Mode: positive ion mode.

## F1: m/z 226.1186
(208.1082 100) (C10H14N3O2+) | (226.1186 82) (C10H16N3O3+ precursor) | (126.0552 27) (C6H8NO2+) | (140.0822 17) (C6H10N3O+) | (101.0598 13) (C5H9O2+) | (209.1118 12) |
(87.0441 9) (C4H7O2+) | (210.0398 8) | (113.9639 8) | (55.0547 8) (C4H7+)
Result: Ion C10H16N3O3+, likely [M+H]+ of C10H15N3O3; structure open. RT 74 s.

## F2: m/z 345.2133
(186.1242 100) (C8H16N3O2+) | (86.0965 88) (C5H12N+) | (185.0813 87) (C9H13O4+) | (72.0811 68) (C4H10N+) | (200.1399 60) (C9H18N3O2+) | (153.0548 32) (C8H9O3+) |
(141.1026 26) (C7H13N2O+) | (214.1188 24) (C9H16N3O3+) | (169.0974 22) (C8H13N2O2+) | (89.0598 21) (C4H9O2+)
Result: Ion C15H29N4O5+, likely [M+H]+ of C15H28N4O5; structure open. RT 130 s.

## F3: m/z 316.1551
(316.1546 100) (C18H22NO4+ precursor) | (87.0442 86) (C4H7O2+) | (116.0708 55) (C5H10NO2+) | (139.0394 34) (C7H7O3+) | (86.0965 31) (C5H12N+) | (216.1020 30) (C13H14NO2+) |
(173.1286 24) | (175.0968 19) (C8H15O4+) | (101.0598 14) (C5H9O2+) | (149.0601 12) (C9H9O2+)
Result: Composition C18H22NO4+; not identified further. RT 98 s.

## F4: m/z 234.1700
(234.1700 100) (C11H24NO4+ precursor) | (216.1594 29) (C11H22NO3+) | (86.0965 27) (C5H12N+) | (116.1071 20) (C6H14NO+) | (98.0965 17) (C6H12N+) | (101.0598 14) (C5H9O2+) |
(84.9598 9) | (134.1178 8) (C6H16NO2+) | (55.0547 7) (C4H7+) | (216.0544 7)
Result: Ion C11H24NO4+, likely [M+H]+ of C11H23NO4; structure open. RT 22 s.

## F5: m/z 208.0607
(162.0549 100) (C9H8NO2+) | (208.0607 18) (C10H10NO4+ precursor) | (163.0582 10)
Result: Ion C10H10NO4+, likely [M+H]+ of C10H9NO4; structure open. RT 112 s.

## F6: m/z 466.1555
(115.0392 100) (C5H7O3+) | (133.0499 61) (C5H9O4+) | (97.0285 58) (C5H5O2+) | (155.0340 54) (C7H7O4+) | (87.0442 52) (C4H7O2+) | (69.0338 41) (C4H5O+) |
(85.0285 33) (C4H5O2+) | (150.0764 25) (C5H12NO4+) | (137.0237 22) (C7H5O3+) | (156.0370 8)
Result: Composition C18H28NO13+; not identified further. RT 66 s.

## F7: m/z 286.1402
(286.1402 100) (C12H20N3O5+ precursor) | (72.0811 35) (C4H10N+) | (168.0769 22) (C7H10N3O2+) | (268.1295 20) (C12H18N3O4+) | (171.1493 18) (C9H19N2O+) | (116.0708 16) (C5H10NO2+) |
(200.1034 16) (C8H14N3O3+) | (101.0598 15) (C5H9O2+) | (70.0654 15) (C4H8N+) | (189.0074 13)
Result: Best ion formula, uncertain: C12H20N3O5+. RT 28 s.

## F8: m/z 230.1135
(230.1134 100) (C9H16N3O4+ precursor) | (70.0654 9) (C4H8N+) | (144.0770 7) (C5H10N3O2+) | (184.1084 7) (C8H14N3O2+) | (81.0336 6) (C5H5O+) | (114.0663 6) (C4H8N3O+) |
(200.1034 6) (C8H14N3O3+) | (212.1031 6) (C9H14N3O3+) | (90.0549 5) (C3H8NO2+) | (115.0868 4) (C5H11N2O+)
Result: Composition C9H16N3O4+; not identified further. RT 23 s.

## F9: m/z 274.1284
(274.1287 100) (C12H20NO6+ precursor) | (256.1180 29) (C12H18NO5+) | (101.0598 28) (C5H9O2+) | (196.0973 20) (C10H14NO3+) | (154.9418 17) | (172.9525 16) |
(193.1229 16) | (238.1077 13) (C12H16NO4+) | (156.1021 13) (C8H14NO2+) | (212.0916 13) (C10H14NO4+)
Result: Composition C12H20NO6+; not identified further. RT 66 s.

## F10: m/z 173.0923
(155.0816 100) (C7H11N2O2+) | (173.0923 97) (C7H13N2O3+ precursor) | (137.0713 85) (C7H9N2O+) | (116.0708 24) (C5H10NO2+) | (114.0552 23) (C5H8NO2+) | (108.0683 18) (C6H8N2+•) |
(70.0654 17) (C4H8N+) | (109.0762 12) (C6H9N2+) | (156.1019 10) | (156.0848 9)
Result: Ion C7H13N2O3+, likely [M+H]+ of C7H12N2O3; structure open. RT 18 s.
Possible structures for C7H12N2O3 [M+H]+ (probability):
38% 4-(1H-imidazol-5-yl)butane-1,2,3-triol, OCC(O)C(O)Cc1cnc[nH]1
62% something else

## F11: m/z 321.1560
(321.1563 100) (C15H21N4O4+ precursor) | (203.0933 20) (C10H11N4O+) | (221.1037 9) (C10H13N4O2+) | (303.1465 4) (C15H19N4O3+) | (86.0965 3) (C5H12N+) | (101.0598 2) (C5H9O2+) |
(204.0966 2) | (221.0924 2) (C11H13N2O3+) | (84.0809 2) (C5H10N+) | (70.0654 2) (C4H8N+)
Result: Best ion formula, uncertain: C15H21N4O4+. This ion alone may not settle the call. RT 133 s.

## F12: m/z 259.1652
(259.1653 100) (C12H23N2O4+ precursor) | (101.0598 31) (C5H9O2+) | (86.0965 25) (C5H12N+) | (132.1022 18) (C6H14NO2+) | (101.0711 16) (C4H9N2O+) | (198.1130 10) (C10H16NO3+) |
(197.1288 7) (C10H17N2O2+) | (216.1231 7) (C10H18NO4+) | (129.0660 6) (C5H9N2O2+) | (243.1340 6) (C11H19N2O4+)
Result: Composition C12H23N2O4+; not identified further. Class: Carboxylic acids and derivatives. RT 48 s.

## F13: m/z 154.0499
(140.0345 100) (C6H6NO3+) | (112.0394 29) (C5H6NO2+) | (113.9639 29) | (154.0500 13) (C7H8NO3+ precursor) | (72.9374 10) | (99.0441 8) (C5H7O2+) |
(141.0379 7) | (95.0855 6) | (95.0492 6) (C6H7O+) | (131.9746 6)
Result: Ion C7H8NO3+, likely [M+H]+ of C7H7NO3; structure open. RT 106 s.

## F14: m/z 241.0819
(224.0554 100) (C10H10NO5+) | (223.0714 54) (C10H11N2O4+) | (87.0442 20) (C4H7O2+) | (138.0189 19) (C6H4NO3+) | (225.0591 10) | (100.0757 10) (C5H10NO+) |
(178.0867 9) | (224.0916 9) | (206.0812 9) | (70.0655 7) (C4H8N+)
Result: Ion C10H13N2O5+, likely [M+H]+ of C10H12N2O5; structure open. RT 112 s.

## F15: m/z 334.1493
(137.0601 100) (C8H9O2+) | (334.1498 12) (C14H24NO8+ precursor) | (138.0634 11) | (125.0236 7) (C6H5O3+) | (86.0965 7) | (101.0598 6) (C5H9O2+) |
(85.0285 5) (C4H5O2+) | (100.0757 5) | (84.0809 5) | (81.0337 4) (C5H5O+)
Result: Composition C14H24NO8+; not identified further. RT 35 s.

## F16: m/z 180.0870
(85.0285 100) (C4H5O2+) | (111.9685 73) | (127.0392 58) (C6H7O3+) | (164.0706 35) | (136.0761 34) | (145.0499 34) (C6H9O4+) |
(69.0338 26) (C4H5O+) | (97.0285 25) (C5H5O2+) | (112.9669 24) | (80.0496 24)
Result: Composition C6H14NO5+; not identified further. RT 56 s.

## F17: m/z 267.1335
(267.1335 100) (C13H19N2O4+ precursor) | (176.1072 90) (C11H14NO+) | (204.1022 81) (C12H14NO2+) | (167.0816 79) (C8H11N2O2+) | (192.1023 48) (C11H14NO2+) | (222.1125 45) (C12H16NO3+) |
(101.0599 41) (C5H9O2+) | (74.0603 39) (C3H8NO+) | (120.0810 25) (C8H10N+) | (166.0864 24) (C9H12NO2+)
Result: Ion C13H19N2O4+, likely [M+H]+ of C13H18N2O4; structure open. Class: Carboxylic acids and derivatives. RT 69 s.

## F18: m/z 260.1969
(86.0965 100) (C5H12N+) | (84.0809 28) (C5H10N+) | (148.0606 17) | (232.9968 10) | (129.1024 6) (C6H13N2O+) | (260.1968 6) (C12H26N3O3+ precursor) |
(114.0664 6) (C4H8N3O+) | (127.0069 5) | (214.9865 5) | (69.0702 5) (C5H9+)
Result: Ion C12H26N3O3+, likely [M+H]+ of C12H25N3O3; structure open. Class: Carboxylic acids and derivatives. RT 22 s.
Possible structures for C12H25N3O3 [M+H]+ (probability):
17% isoleucyl-lysine, CCC(C)C(N)C(=O)NC(CCCCN)C(=O)O
10% leucyllysine, CC(C)CC(N)C(=O)NC(CCCCN)C(=O)O
4% H-Lys-Leu-OH, CC(C)CC(NC(=O)C(N)CCCCN)C(=O)O
4% Lysyl-Isoleucine, CCC(C)C(NC(=O)C(N)CCCCN)C(=O)O
65% something else

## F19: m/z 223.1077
(223.1077 100) (C11H15N2O3+ precursor) | (180.1021 25) (C10H14NO2+) | (123.0555 25) (C6H7N2O+) | (101.0598 8) (C5H9O2+) | (162.0913 7) (C10H12NO+) | (55.0547 6) (C4H7+) |
(176.0708 5) (C10H10NO2+) | (194.0817 5) (C10H12NO3+) | (80.0496 3) (C5H6N+) | (150.0915 3) (C9H12NO+)
Result: Composition C11H15N2O3+; not identified further. RT 122 s.

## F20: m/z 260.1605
(197.1289 100) (C10H17N2O2+) | (86.0965 75) (C5H12N+) | (242.1499 57) (C11H20N3O3+) | (84.0445 51) (C4H6NO+) | (243.1339 50) (C11H19N2O4+) | (132.1022 49) (C6H14NO2+) |
(129.0661 26) (C5H9N2O2+) | (83.0605 22) (C4H7N2+) | (143.1181 15) | (196.1449 9)
Result: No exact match. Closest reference: gamma-Glutamylleucine, CC(C)CC(NC(=O)CCC(N)C(=O)O)C(=O)O ([M+H]+ 261.1445), shifted by -0.9840 (+HN -O). That gives C11H21N3O4 ([M+H]+). Treat the relationship as a lead only. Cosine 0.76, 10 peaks. RT 35 s.

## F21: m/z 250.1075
(204.1023 100) (C12H14NO2+) | (176.1073 88) (C11H14NO+) | (134.0968 56) (C9H12N+) | (101.0598 34) (C5H9O2+) | (158.0965 34) (C11H12N+) | (250.1075 30) (C13H16NO4+ precursor) |
(55.0548 21) (C4H7+) | (152.0711 20) (C8H10NO2+) | (205.1058 17) | (83.0494 14) (C5H7O+)
Result: Composition C13H16NO4+; not identified further. RT 70 s.

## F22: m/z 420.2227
(91.0543 100) (C7H7+) | (97.0285 52) (C5H5O2+) | (70.0655 38) | (85.0285 38) (C4H5O2+) | (86.0965 32) | (72.0811 29) |
(84.0808 20) | (115.0392 17) (C5H7O3+) | (213.1125 17) (C11H17O4+) | (129.1024 12)
Result: Composition C19H34NO9+; not identified further. RT 131 s.

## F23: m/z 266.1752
(266.1752 100) (C15H24NO3+ precursor) | (209.1176 33) (C12H17O3+) | (249.1486 20) (C15H21O3+) | (101.0598 17) (C5H9O2+) | (231.1127 15) | (119.0164 14) |
(99.0441 13) (C5H7O2+) | (219.1129 11) | (167.1069 11) (C10H15O2+) | (203.1185 10)
Result: Composition C15H24NO3+; not identified further. RT 140 s.

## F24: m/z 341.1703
(341.1708 100) (C16H25N2O6+ precursor) | (205.0975 20) (C11H13N2O2+) | (241.1184 13) (C11H17N2O4+) | (101.0598 8) (C5H9O2+) | (55.0547 6) (C4H7+) | (323.1602 4) (C16H23N2O5+) |
(187.0870 4) (C11H11N2O+) | (223.1077 3) (C11H15N2O3+) | (83.0493 2) (C5H7O+) | (123.0555 2) (C6H7N2O+)
Result: Ion C16H25N2O6+, likely [M+H]+ of C16H24N2O6; structure open. RT 133 s.

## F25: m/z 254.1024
(154.0500 100) (C7H8NO3+) | (140.0346 84) (C6H6NO3+) | (101.0598 35) (C5H9O2+) | (254.1024 27) (C12H16NO5+ precursor) | (55.0547 17) (C4H7+) | (87.0441 17) (C4H7O2+) |
(235.1442 14) | (136.0761 13) (C8H10NO+) | (196.0609 12) (C9H10NO4+) | (89.0597 11) (C4H9O2+)
Result: Composition C12H16NO5+; not identified further. RT 69 s.

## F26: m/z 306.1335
(306.1335 100) (C16H20NO5+ precursor) | (188.0709 32) (C11H10NO2+) | (101.0597 22) (C5H9O2+) | (206.0813 14) (C11H12NO3+) | (225.1491 10) | (55.0547 10) (C4H7+) |
(207.1377 6) (C13H19O2+) | (189.0744 5) | (202.1076 4) (C9H16NO4+) | (122.0238 4) (C6H4NO2+)
Result: Best ion formula, uncertain: C16H20NO5+. RT 101 s.

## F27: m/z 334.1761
(334.1764 100) (C17H24N3O4+ precursor) | (199.0958 22) | (188.0710 15) (C11H10NO2+) | (290.1503 12) (C15H20N3O3+) | (294.0060 11) | (120.0811 9) (C8H10N+) |
(70.0654 9) (C4H8N+) | (86.0965 9) (C5H12N+) | (180.1022 8) (C10H14NO2+) | (116.0709 8) (C5H10NO2+)
Result: Best ion formula, uncertain: C17H24N3O4+. RT 139 s.

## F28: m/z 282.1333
(118.0864 100) (C5H12NO2+) | (165.0548 87) (C9H9O3+) | (101.0598 60) (C5H9O2+) | (282.1331 50) (C14H20NO5+ precursor) | (55.0547 23) (C4H7+) | (183.1132 21) |
(89.0597 20) (C4H9O2+) | (72.0811 18) (C4H10N+) | (100.0757 14) (C5H10NO+) | (83.0605 13)
Result: Best ion formula, uncertain: C14H20NO5+. RT 78 s.

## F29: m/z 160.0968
(142.0865 100) (C7H12NO2+) | (98.0601 66) (C5H8NO+) | (160.0968 35) (C7H14NO3+ precursor) | (101.0598 19) (C5H9O2+) | (113.9639 18) | (100.0757 15) (C5H10NO+) |
(84.9598 15) | (86.0601 14) (C4H8NO+) | (97.0649 10) (C6H9O+) | (124.0759 10) (C7H10NO+)
Result: Ion C7H14NO3+, likely [M+H]+ of C7H13NO3; structure open. RT 23 s.

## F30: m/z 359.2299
(87.0441 100) (C4H7O2+) | (86.0965 65) (C5H12N+) | (132.1022 48) (C6H14NO2+) | (72.0810 45) (C4H10N+) | (183.1131 39) (C9H15N2O2+) | (118.0864 36) (C5H12NO2+) |
(201.1238 30) (C9H17N2O3+) | (196.1450 28) (C10H18N3O+) | (131.0706 27) (C6H11O3+) | (197.1290 24) (C10H17N2O2+)
Result: Ion C16H31N4O5+, likely [M+H]+ of C16H30N4O5; structure open. RT 127 s.

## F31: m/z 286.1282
(176.1072 100) (C11H14NO+) | (204.1022 87) (C12H14NO2+) | (222.1125 56) (C12H16NO3+) | (192.1022 54) (C11H14NO2+) | (72.0810 33) (C4H10N+) | (180.1021 25) (C10H14NO2+) |
(162.0914 19) (C10H12NO+) | (240.1228 17) (C12H18NO4+) | (70.0655 17) (C4H8N+) | (210.1128 17) (C11H16NO3+)
Result: Ion C13H20NO6+, likely [M+H]+ of C13H19NO6; structure open. RT 70 s.

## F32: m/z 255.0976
(238.0710 100) (C11H12NO5+) | (237.0870 34) (C11H13N2O4+) | (239.0745 13) | (138.0189 10) (C6H4NO3+) | (101.0598 10) (C5H9O2+) | (220.0605 6) (C11H10NO4+) |
(219.0765 6) (C11H11N2O3+) | (194.0817 4) (C10H12NO3+) | (255.0976 4) (C11H15N2O5+ precursor) | (55.0547 4) (C4H7+)
Result: Composition C11H15N2O5+; not identified further. RT 138 s.

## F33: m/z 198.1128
(198.1129 100) (C10H16NO3+ precursor) | (135.0807 34) (C9H11O+) | (85.0285 33) (C4H5O2+) | (127.0392 20) (C6H7O3+) | (154.0864 20) (C8H12NO2+) | (145.0498 19) |
(128.9510 18) | (180.1018 15) (C10H14NO2+) | (163.0752 13) (C10H11O2+) | (95.0491 13) (C6H7O+)
Result: The ion is best explained as C10H16NO3+. RT 72 s.

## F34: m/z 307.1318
(271.1110 100) (C12H19N2O3S+) | (307.1304 38) (C12H23N2O5S+ precursor) | (272.1148 17) | (120.0810 16) (C8H10N+) | (126.0374 14) (C6H8NS+) | (114.0375 13) (C5H8NS+) |
(162.0581 12) (C6H12NO2S+) | (101.0599 11) (C5H9O2+) | (207.1129 11) (C11H15N2O2+) | (86.0965 11) (C5H12N+)
Result: C12H23N2O5S+ fits the precursor and fragments; [M+H]+ of C12H22N2O5S. Structure not assigned. RT 74 s.

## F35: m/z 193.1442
(59.0496 100) (C3H7O+) | (135.0808 13) | (57.0340 8) (C3H5O+) | (89.0598 6) (C4H9O2+) | (157.1224 5) (C9H17O2+) | (142.0948 5) |
(97.0649 5) (C6H9O+) | (133.1015 4) | (166.0867 4) | (139.1121 4)
Result: Ion C9H21O4+, likely [M+H]+ of C9H20O4; structure open. Class: Organooxygen compounds. RT 131 s.
Possible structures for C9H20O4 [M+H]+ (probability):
11% 2-[2-(2-hydroxypropoxy)propoxy]propan-1-ol, CC(O)COC(C)COC(C)CO
89% something else

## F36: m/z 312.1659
(85.0285 100) (C4H5O2+) | (145.0497 53) (C6H9O4+) | (127.0393 33) (C6H7O3+) | (97.0285 29) (C5H5O2+) | (87.0805 18) (C5H11O+) | (127.0505 15) |
(103.0391 11) (C4H7O3+) | (101.0598 10) (C5H9O2+) | (109.0285 10) (C6H5O2+) | (133.0863 9) (C6H13O3+)
Result: Ion C12H26NO8+, likely [M+NH4]+ of C12H22O8; structure open. RT 101 s.

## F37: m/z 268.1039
(152.0568 100) (C5H6N5O+) | (137.0461 94) (C5H5N4O+) | (136.0621 62) (C5H6N5+) | (172.9525 36) | (154.9418 24) | (101.0598 14) (C5H9O2+) |
(150.0551 13) (C8H8NO2+) | (136.9315 12) | (170.0812 11) (C8H12NO3+) | (110.0714 11) (C5H8N3+)
Result: Ion C10H14N5O4+, likely [M+H]+ of C10H13N5O4; structure open. RT 22 s.
Possible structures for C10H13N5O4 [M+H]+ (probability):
14% 2'-Deoxyguanosine, N=c1nc(O)c2ncn(C3CC(O)C(CO)O3)c2[nH]1
86% something else

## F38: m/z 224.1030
(206.0925 100) (C10H12N3O2+) | (162.0549 87) (C9H8NO2+) | (112.0506 58) (C4H6N3O+) | (172.9524 53) | (154.9417 37) | (101.0598 33) (C5H9O2+) |
(164.0819 23) (C8H10N3O+) | (123.0918 21) (C7H11N2+) | (207.1128 18) | (55.0547 18) (C4H7+)
Result: Ion C10H14N3O3+, likely [M+H]+ of C10H13N3O3; structure open. RT 28 s.

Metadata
Sample origin: Homo sapiens
Acquired on: Q Exactive
Study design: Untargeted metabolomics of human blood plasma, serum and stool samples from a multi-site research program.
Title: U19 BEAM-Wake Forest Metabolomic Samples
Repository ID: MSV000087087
